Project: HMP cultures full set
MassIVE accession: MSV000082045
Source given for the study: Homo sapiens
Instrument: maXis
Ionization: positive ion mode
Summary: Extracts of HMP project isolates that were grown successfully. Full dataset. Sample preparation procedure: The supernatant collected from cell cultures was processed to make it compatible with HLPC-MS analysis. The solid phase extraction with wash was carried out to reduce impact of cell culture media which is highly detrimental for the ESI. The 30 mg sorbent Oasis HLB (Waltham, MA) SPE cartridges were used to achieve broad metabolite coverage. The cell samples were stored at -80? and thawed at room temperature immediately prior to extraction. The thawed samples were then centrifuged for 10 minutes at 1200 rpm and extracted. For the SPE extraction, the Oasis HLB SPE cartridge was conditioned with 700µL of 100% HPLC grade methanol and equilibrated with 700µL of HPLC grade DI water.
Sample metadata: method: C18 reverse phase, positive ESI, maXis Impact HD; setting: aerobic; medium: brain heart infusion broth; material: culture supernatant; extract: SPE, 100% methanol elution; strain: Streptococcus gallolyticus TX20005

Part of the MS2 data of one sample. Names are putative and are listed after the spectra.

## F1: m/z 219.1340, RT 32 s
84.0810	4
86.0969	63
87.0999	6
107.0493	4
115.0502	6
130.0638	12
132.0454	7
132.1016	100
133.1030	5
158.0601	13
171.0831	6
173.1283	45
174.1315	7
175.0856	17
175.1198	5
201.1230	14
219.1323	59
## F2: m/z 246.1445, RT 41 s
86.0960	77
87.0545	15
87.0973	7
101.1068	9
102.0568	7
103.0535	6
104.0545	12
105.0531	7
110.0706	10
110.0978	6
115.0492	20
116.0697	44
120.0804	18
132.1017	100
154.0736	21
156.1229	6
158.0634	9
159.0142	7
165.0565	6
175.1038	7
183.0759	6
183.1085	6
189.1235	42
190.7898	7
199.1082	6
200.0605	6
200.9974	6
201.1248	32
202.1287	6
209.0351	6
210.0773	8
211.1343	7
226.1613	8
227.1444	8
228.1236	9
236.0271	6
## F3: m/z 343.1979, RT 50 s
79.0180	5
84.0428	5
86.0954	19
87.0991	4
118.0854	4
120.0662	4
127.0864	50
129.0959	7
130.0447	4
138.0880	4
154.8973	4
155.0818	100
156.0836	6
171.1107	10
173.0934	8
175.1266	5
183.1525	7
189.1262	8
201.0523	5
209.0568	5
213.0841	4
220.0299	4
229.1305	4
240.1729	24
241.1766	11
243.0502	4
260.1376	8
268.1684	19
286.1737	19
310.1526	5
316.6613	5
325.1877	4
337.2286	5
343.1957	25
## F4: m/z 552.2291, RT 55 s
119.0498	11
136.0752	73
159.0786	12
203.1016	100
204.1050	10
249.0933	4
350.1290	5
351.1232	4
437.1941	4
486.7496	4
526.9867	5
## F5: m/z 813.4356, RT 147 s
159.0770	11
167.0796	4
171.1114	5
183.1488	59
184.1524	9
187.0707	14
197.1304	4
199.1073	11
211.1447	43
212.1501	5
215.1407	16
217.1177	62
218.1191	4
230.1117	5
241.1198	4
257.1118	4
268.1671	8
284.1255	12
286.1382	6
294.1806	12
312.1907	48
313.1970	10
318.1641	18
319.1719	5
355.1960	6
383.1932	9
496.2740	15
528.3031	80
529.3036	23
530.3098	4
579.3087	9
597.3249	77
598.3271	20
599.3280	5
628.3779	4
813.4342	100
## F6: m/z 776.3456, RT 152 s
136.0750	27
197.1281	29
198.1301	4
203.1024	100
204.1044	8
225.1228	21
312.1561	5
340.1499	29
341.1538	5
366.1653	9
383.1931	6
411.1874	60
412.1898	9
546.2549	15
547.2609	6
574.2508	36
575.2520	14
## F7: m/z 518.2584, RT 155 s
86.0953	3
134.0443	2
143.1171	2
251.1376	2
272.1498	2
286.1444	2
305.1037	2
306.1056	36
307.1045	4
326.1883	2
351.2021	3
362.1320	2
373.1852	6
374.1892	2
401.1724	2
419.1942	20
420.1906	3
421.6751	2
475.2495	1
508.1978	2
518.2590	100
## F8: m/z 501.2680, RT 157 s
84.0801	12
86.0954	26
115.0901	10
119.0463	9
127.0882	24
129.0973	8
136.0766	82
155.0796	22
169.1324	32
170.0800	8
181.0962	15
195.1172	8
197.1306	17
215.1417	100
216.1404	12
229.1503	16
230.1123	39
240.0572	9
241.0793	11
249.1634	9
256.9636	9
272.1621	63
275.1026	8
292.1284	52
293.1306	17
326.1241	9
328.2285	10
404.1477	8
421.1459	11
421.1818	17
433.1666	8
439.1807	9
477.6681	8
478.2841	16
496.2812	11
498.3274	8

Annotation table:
F1 (219.1340): C9H19N2O4+; most likely C9H18N2O4 as [M+H]+. No structure assigned. Likely class: Carboxylic acids and derivatives. Estimated probability 0.93.
Chance of each structure for C9H18N2O4 [M+H]+: Serylleucine, CC(C)CC(NC(=O)C(N)CO)C(=O)O 0.30; Ser-Ile, CCC(C)C(NC(=O)C(N)CO)C(=O)O 0.06; something else 0.64
Fragment ions: 219.1323: C9H19N2O4+ (precursor); 201.1230: C9H17N2O3+ (loss of H2O); 173.1283: C8H17N2O2+ (loss of CH2O2); 132.1016: C6H14NO2+ (loss of C3H5NO2); 130.0638: C9H8N+ (loss of H11NO4); 115.0502: C4H7N2O2+; 107.0493: C7H7O+; 86.0969: C5H12N+; 84.0810: C5H10N+
F2 (246.1445): C10H20N3O4+; most likely C10H19N3O4 as [M+H]+. No structure assigned. Estimated probability 1.00.
Chance of each structure for C10H19N3O4 [M+H]+: Gly-Gly-Leu, CC(C)CC(NC(=O)CNC(=O)CN)C(=O)O 0.15; Gly-Gly-Ile, CCC(C)C(NC(=O)CNC(=O)CN)C(=O)O 0.04; something else 0.81
Fragment ions: 199.1082: C9H15N2O3+ (loss of CH5NO); 189.1235: C8H17N2O3+ (loss of C2H3NO); 183.0759: C8H11N2O3+ (loss of C2H9NO); 154.0736: C7H10N2O2+•; 132.1017: C6H14NO2+; 120.0804: C8H10N+; 116.0697: C5H10NO2+; 115.0492: C4H7N2O2+; 110.0706: C5H8N3+; 103.0535: C8H7+; 101.1068: C5H13N2+; 87.0545: C3H7N2O+; 86.0960: C5H12N+
F3 (343.1979): C15H27N4O5+; most likely C15H26N4O5 as [M+H]+. No structure assigned. Likely class: Polypeptides. Estimated probability 0.92.
Chance of each structure for C15H26N4O5 [M+H]+: CC(C)CC(NC(=O)C1CCCN1C(=O)CN)C(=O)NCC(=O)O (in silico) 0.11; something else 0.89
Fragment ions: 343.1957: C15H27N4O5+ (precursor); 325.1877: C15H25N4O4+ (loss of H2O); 286.1737: C13H24N3O4+ (loss of C2H3NO); 260.1376: C14H18N3O2+ (loss of CH9NO3); 189.1262: C13H17O+; 155.0818: C7H11N2O2+; 138.0880: C3H12N3O3+; 127.0864: C6H11N2O+; 120.0662: C4H10NO3+; 118.0854: C5H12NO2+; 86.0954: C5H12N+; 79.0180: C5H3O+
F4 (552.2291): C24H34N5O10+; most likely C24H33N5O10 as [M+H]+. No structure assigned. Likely class: Polypeptides. Estimated probability 0.93.
Chance of each structure for C24H33N5O10 [M+H]+: CC(NC(=O)C(N)CC(=O)O)C(=O)NC(Cc1ccc(O)cc1)C(=O)N1CCCC1C(=O)NC(CO)C(=O)O 0.54; something else 0.46
Fragment ions: 351.1232: C21H19O5+; 350.1290: C11H20N5O8+; 203.1016: C8H15N2O4+; 159.0786: C9H9N3+•; 136.0752: C8H10NO+; 119.0498: C8H7O+
F5 (813.4356): C36H61N8O13+; most likely C36H60N8O13 as [M+H]+. No structure assigned.
Fragment ions: 813.4342: C36H61N8O13+ (precursor); 294.1806: C15H24N3O3+; 215.1407: C13H17N3+•; 211.1447: C11H19N2O2+; 199.1073: C9H15N2O3+; 197.1304: C15H17+; 183.1488: C10H19N2O+; 171.1114: C8H15N2O2+; 159.0770: C6H11N2O3+
F6 (776.3456): C35H50N7O13+; most likely C35H49N7O13 as [M+H]+. No structure assigned. Likely class: Polypeptides. Estimated probability 0.94.
Chance of each structure for C35H49N7O13 [M+H]+: CC(C)CC(NC(=O)C1CCC(=O)N1)C(=O)NC(CC(=O)O)C(=O)NC(C)C(=O)NC(Cc1ccc(O)cc1)C(=O)N1CCCC1C(=O)NC(CO)C(=O)O (in silico) 0.10; something else 0.90
Fragment ions: 225.1228: C11H17N2O3+; 197.1281: C10H17N2O2+; 136.0750: C8H10NO+
F7 (518.2584): C23H37N5NaO7+; most likely C23H37N5O7 as [M+Na]+. No structure assigned. Another ion of the same compound would help confirm this.
Fragment ions: 518.2590: C23H37N5NaO7+ (precursor); 475.2495: C22H36N4NaO6+ (loss of HNCO); 419.1942: C20H27N4O6+ (loss of C3H10NNaO); 401.1724: C21H25N2O6+; 305.1037: C8H18N4NaO7+; 286.1444: C17H20NO3+; 143.1171: C7H15N2O+; 86.0953: C5H12N+
F8 (501.2680): The ion is C24H38N4NaO6+. Another ion of the same compound would help confirm this. Estimated probability 0.91.
Fragment ions: 328.2285: C21H30NO2+; 249.1634: C19H21+; 240.0572: C7H11N3NaO5+; 230.1123: C9H16N3O4+; 229.1503: C9H22N2NaO3+; 215.1417: C15H19O+; 195.1172: C15H15+; 181.0962: C9H13N2O2+; 170.0800: C8H12NO3+; 169.1324: C9H17N2O+; 155.0796: C5H12N2NaO2+; 119.0463: C6H8NaO+; 86.0954: C5H12N+; 84.0801: C5H10N+
